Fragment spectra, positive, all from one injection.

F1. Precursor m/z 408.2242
HIGH [>33%]: 147.1170 [C11H15+], 165.1277 [C11H17O+], 229.1438 [C12H21O4+]
MID [8-33%]: 81.0700 [C6H9+], 85.0286 [C4H5O2+], 105.0699 [C8H9+], 121.1017 [C9H13+], 123.1169 [C9H15+], 183.1381 [C11H19O2+], 211.1329 [C12H19O3+], 246.0833 [C6H16NO9+]
LOW [<8%]: 119.0856, 127.0755, 193.1229
Identity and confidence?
C18H34NO9+; most likely C18H30O9 as [M+NH4]+. No structure assigned. Confidence 0.99. Observed at 3.2 min.

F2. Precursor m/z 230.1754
HIGH [>33%]: 212.1648 [C12H22NO2+ (loss of H2O)]
MID [8-33%]: 149.1326 [C11H17+ (loss of CH7NO3)], 166.1593 [C11H20N+ (loss of CH2O2 + H2O)], 167.1432 [C11H19O+ (loss of CH5NO2)]
LOW [<8%]: 81.0700 [C6H9+], 83.0856 [C6H11+], 93.0699, 107.0858 [C8H11+], 111.0806, 121.1013, 159.1175 [C12H15+ (loss of H9NO3)], 184.1700 [C11H22NO+ (loss of CH2O2)], 194.1534 [C12H20NO+ (loss of 2 H2O)], 195.1389
Which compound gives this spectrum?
C12H24NO3+; most likely C12H23NO3 as [M+H]+. No structure assigned. Confidence 0.98. Observed at 3.4 min.
Structure candidates for C12H23NO3 [M+H]+, most likely first: 0.21 12-amino-12-oxododecanoic acid, NC(=O)CCCCCCCCCCC(=O)O (in silico); 0.79 other

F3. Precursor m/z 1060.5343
HIGH [>33%]: 85.0285 [C4H5O2+], 105.0183 [C3H5O4+], 127.0391 [C6H7O3+], 217.1591 [C15H21O+], 231.0496 [C9H11O7+], 351.2680 [C25H35O+]
MID [8-33%]: 87.0078 [C3H3O3+], 97.0286 [C5H5O2+], 109.0285 [C6H5O2+], 133.1008 [C10H13+], 145.0496 [C6H9O4+], 219.1382 [C14H19O2+], 249.0609 [C9H13O8+], 369.2794 [C25H37O2+]
LOW [<8%]: 81.0336 [C5H5O+], 189.1638 [C14H21+], 353.2483 [C24H33O2+], 393.1029 [C15H21O12+]
What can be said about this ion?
C51H82NO22+; most likely C51H78O22 as [M+NH4]+. No structure assigned. Confidence 0.92. Observed at 3.6 min.

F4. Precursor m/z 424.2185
HIGH [>33%]: 199.1329 [C11H19O3+]
MID [8-33%]: 135.1168 [C10H15+], 153.1273 [C10H17O+], 181.1225 [C11H17O2+], 227.1283 [C12H19O4+]
LOW [<8%]: 107.0854 [C8H11+], 121.1013 [C9H13+], 245.1378
Best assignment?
C18H34NO10+; most likely C18H30O10 as [M+NH4]+. No structure assigned. Class: Fatty Acyls. Confidence 0.92. Observed at 2.6 min.

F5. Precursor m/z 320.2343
HIGH [>33%]: 285.1964 [C18H25N2O+ (loss of H2O + NH3)], 303.2066 [C18H27N2O2+ (loss of NH3)], 320.2337 [C18H30N3O2+ (precursor)]
LOW [<8%]: 81.0450 [C4H5N2+], 95.0606 [C5H7N2+], 123.0554 [C6H7N2O+], 257.2016 [C17H25N2+ (loss of CH5NO2)], 259.2174 [C17H27N2+ (loss of CH3NO2)], 275.2123 [C17H27N2O+ (loss of CH3NO)], 302.2226 [C18H28N3O+ (loss of H2O)]
What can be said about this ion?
The ion is C18H30N3O2+. Confidence 0.99. Observed at 3.2 min.

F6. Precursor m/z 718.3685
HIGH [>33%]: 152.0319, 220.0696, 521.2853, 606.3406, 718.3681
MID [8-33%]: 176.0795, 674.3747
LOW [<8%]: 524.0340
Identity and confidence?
Not annotated. Observed at 3.6 min.

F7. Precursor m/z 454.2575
HIGH [>33%]: 104.1070 [C5H14NO+], 184.0736 [C5H15NO4P+]
MID [8-33%]: 85.0285 [C4H5O2+], 86.0967 [C5H12N+], 454.2587 [C20H41NO8P+ (precursor)]
LOW [<8%]: 97.0283, 124.9997 [C2H6O4P+], 127.0390 [C6H7O3+], 145.0496 [C6H9O4+], 171.1380 [C10H19O2+], 436.2443 [C20H39NO7P+ (loss of H2O)]
What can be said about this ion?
C20H41NO8P+; most likely C20H40NO8P as [M+H]+. No structure assigned. Class: Glycerophospholipids. Confidence 0.94. Observed at 3.1 min.

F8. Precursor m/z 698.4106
HIGH [>33%]: 325.2161 [C22H29O2+], 343.2271 [C22H31O3+], 367.2270 [C24H31O3+], 385.2378 [C24H33O4+]
MID [8-33%]: 113.0962 [C7H13O+], 135.0804 [C9H11O+], 137.0964 [C9H13O+], 145.1013 [C11H13+], 147.1171 [C11H15+], 175.1123 [C12H15O+], 189.1275 [C13H17O+], 223.1483 [C17H19+], 307.2053 [C22H27O+], 341.2112 [C22H29O3+], 349.2174 [C24H29O2+], 403.2484 [C24H35O5+], 465.3007, 483.3115
What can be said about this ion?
C36H60NO12+; most likely C36H56O12 as [M+NH4]+. No structure assigned. Confidence 1.00. Observed at 3.1 min.
Structure candidates for C36H56O12 [M+NH4]+, most likely first: 0.11 CC(C)(O)C=CC(O)C(C)(O)C1C(O)CC2(C)C3CC=C4C(CC(OC5OC(CO)C(O)C(O)C5O)C(=O)C4(C)C)C3(C)C(=O)CC12C (in silico); 0.06 CC1(C)C(=O)C(OC2OC(CO)C(O)C(O)C2O)CC2C1=CCC1C2(C)C(=O)CC2(C)C(C3(C)OC(C(C)(C)O)CC3O)C(O)CC12C; 0.04 CC(=CC1CC(C)(O)C2C(CC3(C)C4C(O)C=C5C(CC(OC6OC(CO)C(O)C(O)C6O)C(O)C5(C)C)C4(C)C(=O)CC23C)O1)CO; 0.79 other

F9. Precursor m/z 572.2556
HIGH [>33%]: 85.0286 [C4H5O2+], 97.0285 [C5H5O2+], 105.0183 [C3H5O4+], 109.0285 [C6H5O2+], 127.0390 [C6H7O3+]
MID [8-33%]: 81.0336 [C5H5O+], 87.0078 [C3H3O3+], 99.0440 [C5H7O2+], 145.0496 [C6H9O4+], 159.0287 [C6H7O5+], 213.0397 [C9H9O6+], 231.0503 [C9H11O7+]
LOW [<8%]: 129.0183, 189.0393 [C7H9O6+], 249.0611 [C9H13O8+]
Annotation?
C23H42NO15+; most likely C23H38O15 as [M+NH4]+. No structure assigned. Confidence 0.99. Observed at 3.0 min.

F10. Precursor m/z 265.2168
HIGH [>33%]: 79.0545 [C6H7+], 81.0701 [C6H9+], 93.0699 [C7H9+], 95.0858 [C7H11+], 107.0856 [C8H11+], 145.1015 [C11H13+], 247.2054 [C17H27O+ (loss of H2O)], 265.2162 [C17H29O2+ (precursor)]
MID [8-33%]: 83.0858 [C6H11+], 91.0542 [C7H7+], 95.0494 [C6H7O+], 105.0699 [C8H9+], 109.0647 [C7H9O+], 109.1015 [C8H13+], 121.1012 [C9H13+], 133.1015 [C10H13+], 135.1170 [C10H15+], 229.1952 [C17H25+ (loss of 2 H2O)]
Best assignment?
The ion is C17H29O2+. Confidence 1.00. Observed at 3.3 min.

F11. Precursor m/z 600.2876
HIGH [>33%]: 85.0286 [C4H5O2+], 97.0286 [C5H5O2+], 105.0184 [C3H5O4+], 109.0286 [C6H5O2+], 127.0391 [C6H7O3+], 145.0498 [C6H9O4+]
MID [8-33%]: 81.0338 [C5H5O+], 87.0078 [C3H3O3+], 99.0442 [C5H7O2+], 159.0289 [C6H7O5+], 213.0402 [C9H9O6+], 231.0504 [C9H11O7+]
LOW [<8%]: 249.0606 [C9H13O8+]
Identity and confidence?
C25H46NO15+; most likely C25H42O15 as [M+NH4]+. No structure assigned. Confidence 0.99. Observed at 3.3 min.

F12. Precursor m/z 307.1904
HIGH [>33%]: 95.0857 [C7H11+], 109.0650 [C7H9O+], 135.0803 [C9H11O+], 261.1852 [C17H25O2+ (loss of CH2O2)], 307.1894 [C18H27O4+ (precursor)]
MID [8-33%]: 79.0546 [C6H7+], 81.0700 [C6H9+], 105.0699 [C8H9+], 107.0857 [C8H11+], 117.0698 [C9H9+], 119.0856 [C9H11+], 121.1011 [C9H13+], 131.0853 [C10H11+], 133.1014 [C10H13+], 145.1011 [C11H13+], 159.1017 [C8H15O3+], 289.1799 [C18H25O3+ (loss of H2O)]
LOW [<8%]: 93.0698 [C7H9+]
Best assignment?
The ion is C18H27O4+. Confidence 0.99. Observed at 3.6 min.

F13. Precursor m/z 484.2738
HIGH [>33%]: 85.0286 [C4H5O2+], 97.0286 [C5H5O2+], 115.0392 [C5H7O3+], 127.0391 [C6H7O3+], 133.0496 [C5H9O4+], 145.0497 [C6H9O4+], 173.1541 [C10H21O2+]
MID [8-33%]: 85.1012 [C6H13+], 127.1483 [C9H19+], 223.0605 [C11H11O5+], 241.0707 [C11H13O6+], 259.0820 [C11H15O7+], 287.1846 [C15H27O5+]
LOW [<8%]: 109.0287 [C6H5O2+], 144.0652, 163.0602 [C6H11O5+], 217.0707 [C9H13O6+], 317.1979
Best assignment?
C21H42NO11+; most likely C21H38O11 as [M+NH4]+. No structure assigned. Confidence 0.99. Observed at 3.3 min.

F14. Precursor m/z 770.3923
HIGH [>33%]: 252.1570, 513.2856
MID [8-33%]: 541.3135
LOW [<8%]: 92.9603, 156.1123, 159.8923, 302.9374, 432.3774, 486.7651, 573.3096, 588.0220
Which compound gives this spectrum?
Not annotated. Observed at 3.4 min.

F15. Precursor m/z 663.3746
HIGH [>33%]: 95.0856 [C7H11+], 113.0961 [C7H13O+], 483.3120 [C30H43O5+]
MID [8-33%]: 111.0804 [C7H11O+], 123.0805 [C8H11O+], 145.1017 [C11H13+], 147.1171 [C11H15+], 149.0963 [C10H13O+], 189.1268 [C13H17O+], 423.2871, 465.2998 [C30H41O4+]
LOW [<8%]: 85.0283 [C4H5O2+], 93.0701 [C7H9+], 163.1126 [C11H15O+], 175.1126 [C12H15O+], 185.1177 [C10H17O3+], 197.1338, 395.2039
What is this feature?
The ion is C36H55O11+. Confidence 1.00. Observed at 3.8 min.

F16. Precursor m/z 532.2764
HIGH [>33%]: 105.0187 [C3H5O4+], 189.1646 [C14H21+], 249.1849 [C16H25O2+]
MID [8-33%]: 85.0285 [C4H5O2+], 87.0080 [C3H3O3+], 127.0391 [C6H7O3+], 139.0753 [C8H11O2+], 153.0915 [C9H13O2+], 165.0909 [C10H13O2+]
LOW [<8%]: 97.0288 [C5H5O2+], 107.0862 [C8H11+], 119.0854 [C9H11+], 133.1006 [C10H13+], 135.1170 [C10H15+], 203.2379, 231.1736 [C16H23O+], 385.2145, 477.2426
Which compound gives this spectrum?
C25H42NO11+; most likely C25H38O11 as [M+NH4]+. No structure assigned. Confidence 0.98. Observed at 3.1 min.

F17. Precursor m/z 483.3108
HIGH [>33%]: 95.0491 [C6H7O+], 123.0805 [C8H11O+], 465.3010 [C30H41O4+ (loss of H2O)], 483.3101 [C30H43O5+ (precursor)]
MID [8-33%]: 95.0856 [C7H11+], 97.0650 [C6H9O+], 107.0855 [C8H11+], 113.0962 [C7H13O+], 119.0855 [C9H11+], 137.0962 [C9H13O+], 147.1167 [C11H15+], 149.0972 [C10H13O+], 157.1010 [C12H13+], 159.1169 [C12H15+], 163.1122 [C11H15O+], 171.1171 [C13H15+], 189.1274 [C13H17O+], 447.2879 [C30H39O3+ (loss of 2 H2O)]
Which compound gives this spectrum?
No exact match. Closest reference: Cucurbitacin D, CC(C)(O)C=CC(=O)C(C)(O)C1C(O)CC2(C)C3CC=C4C(CC(O)C(=O)C4(C)C)C3(C)C(=O)CC12C ([M+H-2H2O]+ 481.2949), shifted by +2.0157 (+H2). That gives C30H43O5+. The scaffold is a hypothesis. Co-elutes with F15, which gives this ion as a fragment: possibly formed in the source. Observed at 3.8 min.

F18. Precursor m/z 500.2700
HIGH [>33%]: 97.0286 [C5H5O2+], 99.1170 [C7H15+], 189.1486 [C10H21O3+]
MID [8-33%]: 85.0286 [C4H5O2+], 115.0389 [C5H7O3+], 127.0391 [C6H7O3+], 127.1117 [C8H15O+], 133.0498 [C5H9O4+], 145.0495 [C6H9O4+]
LOW [<8%]: 77.0207, 99.0635, 179.8449, 300.6709
Identity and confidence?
C21H42NO12+; most likely C21H38O12 as [M+NH4]+. No structure assigned. Confidence 0.91. Observed at 3.1 min.

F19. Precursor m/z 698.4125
HIGH [>33%]: 135.0806 [C9H11O+], 367.2254 [C24H31O3+], 385.2376 [C24H33O4+]
MID [8-33%]: 137.0963 [C9H13O+], 147.1170 [C11H15+], 149.0961 [C10H13O+], 175.1114 [C12H15O+], 187.1121 [C13H15O+], 189.1275 [C13H17O+], 307.2047 [C22H27O+], 325.2162 [C22H29O2+], 343.2274 [C22H31O3+], 349.2172 [C24H29O2+], 481.2593, 493.2549
LOW [<8%]: 95.0855 [C7H11+], 113.0961 [C7H13O+], 179.1067 [C11H15O2+]
Best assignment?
C36H60NO12+; most likely C36H56O12 as [M+NH4]+. No structure assigned. Confidence 0.97. Observed at 2.7 min.
Structure candidates for C36H56O12 [M+NH4]+, most likely first: 0.11 CC(C)(O)C=CC(O)C(C)(O)C1C(O)CC2(C)C3CC=C4C(CC(OC5OC(CO)C(O)C(O)C5O)C(=O)C4(C)C)C3(C)C(=O)CC12C (in silico); 0.89 other

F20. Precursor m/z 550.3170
HIGH [>33%]: 104.1071 [C5H14NO+], 184.0736 [C5H15NO4P+]
MID [8-33%]: 86.0967 [C5H12N+], 124.9999 [C2H6O4P+], 514.2924 [C26H45NO7P+ (loss of 2 H2O)], 532.3051 [C26H47NO8P+ (loss of H2O)]
Identity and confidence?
The ion is C26H49NO9P+. Confidence 0.93. Observed at 3.3 min.

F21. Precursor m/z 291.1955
HIGH [>33%]: 147.1169 [C11H15+], 291.1953 [C18H27O3+ (precursor)]
MID [8-33%]: 81.0700 [C6H9+], 91.0543 [C7H7+], 95.0859 [C7H11+], 105.0701 [C8H9+], 119.0856 [C9H11+], 133.1014 [C10H13+], 145.1014 [C11H13+], 159.1171 [C12H15+], 185.1325 [C14H17+], 245.1904 [C17H25O+ (loss of CH2O2)]
LOW [<8%]: 131.0850 [C10H11+], 143.0855 [C11H11+], 161.1329 [C12H17+], 171.1171 [C13H15+], 227.1795 [C17H23+ (loss of CH2O2 + H2O)], 273.1854 [C18H25O2+ (loss of H2O)]
Identity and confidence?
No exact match. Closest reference: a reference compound, C=C1CCC2C(C)(C(=O)O)CCCC2(C)C1CCC(=CCO)CO ([M+H-H2O]+ 319.2268), shifted by -28.0313 (-C2H4). Ion formula C18H27O3+. Treat the relationship as a lead only. Observed at 3.4 min.

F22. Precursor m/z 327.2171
HIGH [>33%]: 81.0701 [C6H9+], 95.0855 [C7H11+], 107.0857 [C8H11+], 125.0963 [C8H13O+], 211.1329 [C12H19O3+]
MID [8-33%]: 79.0546 [C6H7+], 105.0700 [C8H9+], 109.0648 [C7H9O+], 133.1015 [C10H13+], 151.1123 [C10H15O+], 159.1021 [C8H15O3+], 169.1226 [C10H17O2+], 263.2011 [C17H27O2+ (loss of CH2O2 + H2O)], 281.2114 [C17H29O3+ (loss of CH2O2)], 291.1956 [C18H27O3+ (loss of 2 H2O)]
LOW [<8%]: 83.0493 [C5H7O+], 93.0700 [C7H9+], 165.1275 [C11H17O+]
Best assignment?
The ion is C18H31O5+. Confidence 1.00. Observed at 3.3 min.

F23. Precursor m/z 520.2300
HIGH [>33%]: 373.1793 [C17H29N2O5S+]
MID [8-33%]: 76.0218 [C2H6NS+], 116.0166 [C4H6NOS+], 149.1328 [C11H17+], 162.0219 [C5H8NO3S+], 179.0490, 195.1376 [C12H19O2+], 252.1422 [C14H22NOS+], 270.1482, 288.1623 [C14H26NO3S+]
LOW [<8%]: 144.0110 [C5H6NO2S+], 212.1651, 312.1264, 445.2021 [C20H33N2O7S+ (loss of C2H5NO2)], 520.2332 [C22H38N3O9S+ (precursor)]
What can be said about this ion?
C22H38N3O9S+; most likely C22H37N3O9S as [M+H]+. No structure assigned. Class: Carboxylic acids and derivatives. Confidence 0.93. Observed at 2.8 min.

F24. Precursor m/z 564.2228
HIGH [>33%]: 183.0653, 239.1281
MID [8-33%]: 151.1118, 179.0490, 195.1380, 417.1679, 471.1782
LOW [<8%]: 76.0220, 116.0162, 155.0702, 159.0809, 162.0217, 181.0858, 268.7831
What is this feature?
Unassigned. Observed at 2.6 min.

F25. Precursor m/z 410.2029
HIGH [>33%]: 85.0286 [C4H5O2+], 97.0286 [C5H5O2+], 105.0184 [C3H5O4+], 109.0286 [C6H5O2+], 127.0391 [C6H7O3+], 145.0495 [C6H9O4+], 159.0291 [C6H7O5+]
MID [8-33%]: 81.0338 [C5H5O+], 87.0079 [C3H3O3+], 99.0441 [C5H7O2+], 108.0445, 126.0551, 231.0504
LOW [<8%]: 129.0184, 230.0663, 248.0769 [C9H14NO7+]
What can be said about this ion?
C17H32NO10+; most likely C17H28O10 as [M+NH4]+. No structure assigned. Confidence 0.91. Observed at 3.4 min.
Structure candidates for C17H28O10 [M+NH4]+, most likely first: 0.19 CCCCCCCC(=O)OC1OC(COC(=O)CC(=O)O)C(O)C(O)C1O (in silico); 0.81 other

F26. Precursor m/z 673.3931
HIGH [>33%]: 673.3908 [C36H58NaO10+ (precursor)]
MID [8-33%]: 337.1623 [C16H26NaO6+], 359.2222 [C22H31O4+]
LOW [<8%]: 81.9381, 109.0750, 111.1407, 135.9589, 180.1152 [C11H16O2+•], 260.1909, 302.0341, 516.7266
What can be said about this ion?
C36H58NaO10+; most likely C36H58O10 as [M+Na]+. No structure assigned. Class: Steroids and steroid derivatives. Confidence 0.94. Observed at 3.0 min.

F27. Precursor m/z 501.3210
HIGH [>33%]: 113.0961 [C7H13O+]
MID [8-33%]: 95.0856 [C7H11+], 97.0648 [C6H9O+], 107.0856 [C8H11+], 111.0441 [C6H7O2+], 123.0805 [C8H11O+], 147.1172 [C11H15+], 149.0962 [C10H13O+], 159.1169 [C12H15+], 163.1120 [C11H15O+], 167.1067 [C10H15O2+], 189.1274 [C13H17O+], 465.3002 [C30H41O4+ (loss of 2 H2O)], 483.3110 [C30H43O5+ (loss of H2O)]
LOW [<8%]: 141.0914 [C8H13O2+], 171.1168 [C13H15+], 185.1173 [C10H17O3+], 447.2885 [C30H39O3+ (loss of 3 H2O)]
Best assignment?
The ion is C30H45O6+. Confidence 1.00. Observed at 3.8 min.

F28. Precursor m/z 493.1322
HIGH [>33%]: 245.0785 [C12H14NaO4+]
MID [8-33%]: 271.0424 [C9H12NaO8+], 493.1314 [C21H26NaO12+ (precursor)]
LOW [<8%]: 171.0052, 449.1414 [C20H26NaO10+ (loss of CO2)]
What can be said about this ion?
C21H26NaO12+; most likely C21H26O12 as [M+Na]+. No structure assigned. Confidence 0.99. Observed at 3.5 min.
Structure candidates for C21H26O12 [M+Na]+, most likely first: 0.14 CCCCOC(=O)c1ccccc1C(=O)OC1OC(COC(=O)CC(=O)O)C(O)C(O)C1O (in silico); 0.86 other

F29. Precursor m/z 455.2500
HIGH [>33%]: 83.0857 [C6H11+], 143.1432 [C9H19O+]
MID [8-33%]: 85.0285 [C4H5O2+], 97.0285 [C5H5O2+], 125.1324 [C9H17+], 133.0495 [C5H9O4+], 145.0495 [C6H9O4+], 161.1537 [C9H21O2+]
LOW [<8%]: 127.0389 [C6H7O3+]
Annotation?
The ion is C20H39O11+. Confidence 0.94. Observed at 2.6 min.

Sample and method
Source: Cucumis melo
Acquired on: Q Exactive
Preparation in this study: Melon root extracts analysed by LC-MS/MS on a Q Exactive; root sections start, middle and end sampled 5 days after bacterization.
Time: 5 days
Treatment: uninoculated control
Material: root, middle section
Data set: bacterized roots
